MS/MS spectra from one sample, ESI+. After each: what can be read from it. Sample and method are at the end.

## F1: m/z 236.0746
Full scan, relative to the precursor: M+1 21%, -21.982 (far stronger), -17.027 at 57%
219.0480,100 (C12H11O2S+ (loss of NH3))
141.0009,30 (C6H5O2S+ (loss of C6H9N))
236.0726,6 (C12H14NO2S+ precursor)
194.9618,6
120.9846,5
Best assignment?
Ion formula C12H14NO2S+; adduct and structure open. Retention time: 11.0 min. CE 30.

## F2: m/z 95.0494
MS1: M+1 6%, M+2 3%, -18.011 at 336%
95.0494,100 (C6H7O+ precursor)
53.0391,11 (C4H5+ (loss of C2H2O))
67.0547,5 (C5H7+ (loss of CO))
84.9083,2
Identity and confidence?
Ion formula C6H7O+; adduct and structure open. Retention time: 11.0 min. CE 30.
Ranked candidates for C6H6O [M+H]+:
- Phenol, Oc1ccccc1 (0.16)
- bicyclo[2.2.0]hex-5-en-2-one, O=C1CC2C=CC12 (0.07)
- other (0.77)

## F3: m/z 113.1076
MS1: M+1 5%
70.0654,100 (C4H8N+ (loss of C2H5N))
96.0810,77 (C6H10N+ (loss of NH3))
113.1076,52 (C6H13N2+ precursor)
58.0655,12 (C3H8N+ (loss of C3H5N))
56.0498,6 (C3H6N+ (loss of C3H7N))
72.0809,5 (C4H10N+ (loss of C2H3N))
79.0544,5
81.0574,4
94.0655,2
53.0391,1
54.0342,1
What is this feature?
Ion formula C6H13N2+; adduct and structure open. Retention time: 11.0 min. CE 30.

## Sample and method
Organism: Homo sapiens
MS platform: Thermo Q Exactive Plus Orbitrap
Run details: material: jejunum lumen supernatant; method: HILIC, positive mode; time: time point 18; factor: Time point 18
Project: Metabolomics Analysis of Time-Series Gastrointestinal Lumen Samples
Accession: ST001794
